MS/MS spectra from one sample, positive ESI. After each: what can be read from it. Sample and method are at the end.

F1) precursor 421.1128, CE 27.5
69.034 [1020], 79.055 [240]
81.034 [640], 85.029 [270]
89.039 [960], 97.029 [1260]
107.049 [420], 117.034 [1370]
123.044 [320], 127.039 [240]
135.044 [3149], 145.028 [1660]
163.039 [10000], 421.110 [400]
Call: Tentative composition C20H21O10+.
Peaks:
69.034: C4H5O+
81.034: C5H5O+
89.039: C7H5+
97.029: C5H5O2+
107.049: C7H7O+
117.034: C8H5O+
135.044: C8H7O2+
145.028: C9H5O2+
163.039: C9H7O3+
421.110: precursor

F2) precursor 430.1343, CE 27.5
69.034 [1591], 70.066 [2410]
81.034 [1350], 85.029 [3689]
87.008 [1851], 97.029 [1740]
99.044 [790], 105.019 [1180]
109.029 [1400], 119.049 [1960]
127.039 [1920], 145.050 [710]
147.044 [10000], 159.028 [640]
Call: Ion formula C18H24NO11+; adduct and structure open.
Peaks:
69.034: C4H5O+
81.034: C5H5O+
85.029: C4H5O2+
87.008: C3H3O3+
97.029: C5H5O2+
99.044: C5H7O2+
105.019: C3H5O4+
109.029: C6H5O2+
119.049: C8H7O+
127.039: C6H7O3+
145.050: C6H9O4+
147.044: C9H7O2+
159.028: C6H7O5+

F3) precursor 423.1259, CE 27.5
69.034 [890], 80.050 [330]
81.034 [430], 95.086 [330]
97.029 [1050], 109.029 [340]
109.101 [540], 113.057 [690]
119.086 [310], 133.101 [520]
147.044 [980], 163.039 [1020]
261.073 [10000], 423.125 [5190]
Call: Likely formula C18H24O10 ([M+Na]+, ion C18H24NaO10+).
Peaks:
69.034: C4H5O+
81.034: C5H5O+
97.029: C5H5O2+
109.101: C8H13+
113.057: C4H10NaO2+
133.101: C10H13+
147.044: C9H7O2+
163.039: C9H7O3+
261.073: C12H14NaO5+
423.125: precursor

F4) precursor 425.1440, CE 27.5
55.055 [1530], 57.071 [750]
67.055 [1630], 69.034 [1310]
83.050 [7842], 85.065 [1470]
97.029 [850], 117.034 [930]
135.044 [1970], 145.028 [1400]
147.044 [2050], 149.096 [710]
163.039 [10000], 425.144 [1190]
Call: Likely formula C20H24O10 ([M+H]+, ion C20H25O10+).
Peaks:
55.055: C4H7+
57.071: C4H9+
67.055: C5H7+
69.034: C4H5O+
83.050: C5H7O+
85.065: C5H9O+
97.029: C5H5O2+
117.034: C8H5O+
135.044: C8H7O2+
145.028: C9H5O2+
147.044: C9H7O2+
149.096: C10H13O+
163.039: C9H7O3+
425.144: precursor

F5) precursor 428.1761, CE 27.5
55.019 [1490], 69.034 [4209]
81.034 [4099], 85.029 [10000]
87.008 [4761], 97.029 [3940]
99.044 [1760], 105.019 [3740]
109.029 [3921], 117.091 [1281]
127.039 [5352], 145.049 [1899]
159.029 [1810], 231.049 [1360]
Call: Likely formula C16H26O12 ([M+NH4]+, ion C16H30NO12+).
Peaks:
55.019: C3H3O+
69.034: C4H5O+
81.034: C5H5O+
85.029: C4H5O2+
87.008: C3H3O3+
97.029: C5H5O2+
99.044: C5H7O2+
105.019: C3H5O4+
109.029: C6H5O2+
117.091: C6H13O2+
127.039: C6H7O3+
145.049: C6H9O4+
159.029: C6H7O5+
231.049: C9H11O7+

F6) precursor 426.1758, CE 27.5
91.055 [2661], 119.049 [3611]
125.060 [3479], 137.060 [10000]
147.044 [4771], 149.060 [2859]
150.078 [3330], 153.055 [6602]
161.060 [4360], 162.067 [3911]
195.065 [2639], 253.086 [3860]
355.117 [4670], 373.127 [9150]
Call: Ion formula C20H28NO9+; adduct and structure open.
Peaks:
91.055: C7H7+
119.049: C8H7O+
125.060: C7H9O2+
137.060: C8H9O2+
147.044: C9H7O2+
149.060: C9H9O2+
153.055: C8H9O3+
161.060: C10H9O2+
162.067: C10H10O2+•
195.065: C10H11O4+
373.127: C20H21O7+

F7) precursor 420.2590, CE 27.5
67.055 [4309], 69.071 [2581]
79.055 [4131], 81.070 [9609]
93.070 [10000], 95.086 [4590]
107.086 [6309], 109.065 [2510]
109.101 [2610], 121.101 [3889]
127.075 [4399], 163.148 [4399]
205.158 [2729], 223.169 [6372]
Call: Likely formula C20H34O8 ([M+NH4]+, ion C20H38NO8+).
Peaks:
67.055: C5H7+
69.071: C5H9+
79.055: C6H7+
81.070: C6H9+
93.070: C7H9+
95.086: C7H11+
107.086: C8H11+
109.065: C7H9O+
109.101: C8H13+
121.101: C9H13+
127.075: C7H11O2+
163.148: C12H19+
205.158: C14H21O+
223.169: C14H23O2+

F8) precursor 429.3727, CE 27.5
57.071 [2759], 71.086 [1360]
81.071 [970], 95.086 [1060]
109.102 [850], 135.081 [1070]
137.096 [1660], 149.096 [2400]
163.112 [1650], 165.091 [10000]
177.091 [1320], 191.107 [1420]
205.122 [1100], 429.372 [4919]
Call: Ion formula C29H49O2+; adduct and structure open.
Peaks:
57.071: C4H9+
71.086: C5H11+
81.071: C6H9+
95.086: C7H11+
109.102: C8H13+
135.081: C9H11O+
137.096: C9H13O+
149.096: C10H13O+
163.112: C11H15O+
165.091: C10H13O2+
177.091: C11H13O2+
191.107: C12H15O2+
205.122: C13H17O2+
429.372: precursor
Candidates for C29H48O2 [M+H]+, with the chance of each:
Cc1c(C)c2c(c(C)c1O)CCC(C)(C=CCC(C)CCCC(C)CCCC(C)C)O2, p=0.26
something else, p=0.74

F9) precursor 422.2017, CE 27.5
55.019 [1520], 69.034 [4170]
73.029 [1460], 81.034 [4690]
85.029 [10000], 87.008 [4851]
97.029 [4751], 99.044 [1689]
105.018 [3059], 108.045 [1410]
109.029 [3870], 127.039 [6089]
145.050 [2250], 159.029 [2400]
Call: Likely formula C18H28O10 ([M+NH4]+, ion C18H32NO10+).
Peaks:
55.019: C3H3O+
69.034: C4H5O+
73.029: C3H5O2+
81.034: C5H5O+
85.029: C4H5O2+
87.008: C3H3O3+
97.029: C5H5O2+
99.044: C5H7O2+
105.018: C3H5O4+
109.029: C6H5O2+
127.039: C6H7O3+
145.050: C6H9O4+
159.029: C6H7O5+

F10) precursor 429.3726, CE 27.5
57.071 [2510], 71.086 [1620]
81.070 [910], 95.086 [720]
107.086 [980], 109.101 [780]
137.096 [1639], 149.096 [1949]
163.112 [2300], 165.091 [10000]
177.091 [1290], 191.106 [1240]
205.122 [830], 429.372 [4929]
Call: Ion formula C29H49O2+; adduct and structure open. Class: Prenol lipids.
Peaks:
57.071: C4H9+
71.086: C5H11+
81.070: C6H9+
95.086: C7H11+
107.086: C8H11+
109.101: C8H13+
137.096: C9H13O+
149.096: C10H13O+
163.112: C11H15O+
165.091: C10H13O2+
177.091: C11H13O2+
191.106: C12H15O2+
205.122: C13H17O2+
429.372: precursor

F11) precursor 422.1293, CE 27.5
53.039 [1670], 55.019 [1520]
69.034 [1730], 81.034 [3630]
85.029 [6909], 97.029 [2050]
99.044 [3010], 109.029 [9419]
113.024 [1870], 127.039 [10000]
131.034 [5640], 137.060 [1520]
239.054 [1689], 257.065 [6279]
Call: Ion formula C16H24NO12+; adduct and structure open.
Peaks:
53.039: C4H5+
55.019: C3H3O+
69.034: C4H5O+
81.034: C5H5O+
85.029: C4H5O2+
97.029: C5H5O2+
99.044: C5H7O2+
109.029: C6H5O2+
113.024: C5H5O3+
127.039: C6H7O3+
131.034: C5H7O4+
137.060: C8H9O2+
257.065: C11H13O7+

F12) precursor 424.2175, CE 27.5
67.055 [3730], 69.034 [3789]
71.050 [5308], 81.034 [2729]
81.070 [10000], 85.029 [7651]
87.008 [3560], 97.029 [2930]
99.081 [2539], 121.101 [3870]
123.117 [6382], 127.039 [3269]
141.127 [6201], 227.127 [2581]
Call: Likely formula C18H30O10 ([M+NH4]+, ion C18H34NO10+).
Peaks:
67.055: C5H7+
69.034: C4H5O+
71.050: C4H7O+
81.034: C5H5O+
81.070: C6H9+
85.029: C4H5O2+
87.008: C3H3O3+
97.029: C5H5O2+
99.081: C6H11O+
121.101: C9H13+
123.117: C9H15+
127.039: C6H7O3+
141.127: C9H17O+
227.127: C12H19O4+

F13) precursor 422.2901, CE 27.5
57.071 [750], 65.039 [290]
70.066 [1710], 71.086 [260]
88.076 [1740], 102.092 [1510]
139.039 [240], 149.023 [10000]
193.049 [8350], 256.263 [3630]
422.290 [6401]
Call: Ion formula C24H40NO5+; adduct and structure open.
Peaks:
57.071: C4H9+
70.066: C4H8N+
88.076: C4H10NO+
102.092: C5H12NO+
149.023: C8H5O3+
193.049: C10H9O4+
256.263: C16H34NO+
422.290: precursor

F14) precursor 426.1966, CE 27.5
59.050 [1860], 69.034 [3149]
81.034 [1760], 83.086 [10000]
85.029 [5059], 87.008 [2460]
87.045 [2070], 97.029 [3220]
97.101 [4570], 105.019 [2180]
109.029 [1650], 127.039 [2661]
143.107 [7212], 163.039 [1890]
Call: Likely formula C17H28O11 ([M+NH4]+, ion C17H32NO11+).
Peaks:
59.050: C3H7O+
69.034: C4H5O+
81.034: C5H5O+
83.086: C6H11+
85.029: C4H5O2+
87.008: C3H3O3+
87.045: C4H7O2+
97.029: C5H5O2+
97.101: C7H13+
105.019: C3H5O4+
109.029: C6H5O2+
127.039: C6H7O3+
143.107: C8H15O2+
163.039: C9H7O3+

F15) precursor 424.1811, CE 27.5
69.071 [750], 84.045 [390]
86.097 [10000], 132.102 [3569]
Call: Tentative composition C17H30NO11+.
Peaks:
69.071: C5H9+
86.097: C5H12N+
132.102: C6H14NO2+

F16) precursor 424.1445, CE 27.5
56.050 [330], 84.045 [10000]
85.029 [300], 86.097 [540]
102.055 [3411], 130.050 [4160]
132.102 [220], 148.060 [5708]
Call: Tentative composition C16H26NO12+.
Peaks:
84.045: C4H6NO+
86.097: C5H12N+
102.055: C4H8NO2+
130.050: C5H8NO3+
148.060: C5H10NO4+

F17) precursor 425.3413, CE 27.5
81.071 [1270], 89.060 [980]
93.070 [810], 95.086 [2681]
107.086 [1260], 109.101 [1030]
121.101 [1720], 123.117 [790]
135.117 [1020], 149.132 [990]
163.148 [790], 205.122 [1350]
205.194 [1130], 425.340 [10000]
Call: Ion formula C29H45O2+; adduct and structure open.
Peaks:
81.071: C6H9+
93.070: C7H9+
95.086: C7H11+
107.086: C8H11+
109.101: C8H13+
121.101: C9H13+
123.117: C9H15+
135.117: C10H15+
149.132: C11H17+
163.148: C12H19+
205.122: C13H17O2+
205.194: C15H25+
425.340: precursor

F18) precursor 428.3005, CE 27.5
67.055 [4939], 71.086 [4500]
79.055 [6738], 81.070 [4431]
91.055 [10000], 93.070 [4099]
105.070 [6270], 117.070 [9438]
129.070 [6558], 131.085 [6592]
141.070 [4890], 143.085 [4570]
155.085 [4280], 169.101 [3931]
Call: Likely formula C23H38O6 ([M+NH4]+, ion C23H42NO6+).
Peaks:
67.055: C5H7+
71.086: C5H11+
79.055: C6H7+
81.070: C6H9+
91.055: C7H7+
93.070: C7H9+
105.070: C8H9+
117.070: C9H9+
129.070: C10H9+
131.085: C10H11+
141.070: C11H9+
143.085: C11H11+
155.085: C12H11+
169.101: C13H13+

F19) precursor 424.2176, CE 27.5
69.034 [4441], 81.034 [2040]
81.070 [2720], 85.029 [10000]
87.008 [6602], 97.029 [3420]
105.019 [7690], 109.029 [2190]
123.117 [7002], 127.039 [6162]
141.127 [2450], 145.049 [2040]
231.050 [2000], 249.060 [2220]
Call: Likely formula C18H30O10 ([M+NH4]+, ion C18H34NO10+).
Peaks:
69.034: C4H5O+
81.034: C5H5O+
81.070: C6H9+
85.029: C4H5O2+
87.008: C3H3O3+
97.029: C5H5O2+
105.019: C3H5O4+
109.029: C6H5O2+
123.117: C9H15+
127.039: C6H7O3+
141.127: C9H17O+
145.049: C6H9O4+
231.050: C9H11O7+

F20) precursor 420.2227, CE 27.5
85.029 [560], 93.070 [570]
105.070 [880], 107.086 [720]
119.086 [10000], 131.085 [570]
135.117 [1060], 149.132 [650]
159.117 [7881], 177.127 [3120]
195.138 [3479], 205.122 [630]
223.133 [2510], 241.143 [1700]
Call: Likely formula C19H30O9 ([M+NH4]+, ion C19H34NO9+).
Peaks:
85.029: C4H5O2+
93.070: C7H9+
105.070: C8H9+
107.086: C8H11+
119.086: C9H11+
131.085: C10H11+
135.117: C10H15+
149.132: C11H17+
159.117: C12H15+
177.127: C12H17O+
195.138: C12H19O2+
205.122: C13H17O2+
223.133: C13H19O3+
241.143: C13H21O4+

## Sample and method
Species named by the depositors: Alsophila spinulosa
MS platform: Q Exactive
Title: Reference metabolome of Alsophila spinulosa, several tissues, redundant spectra removed
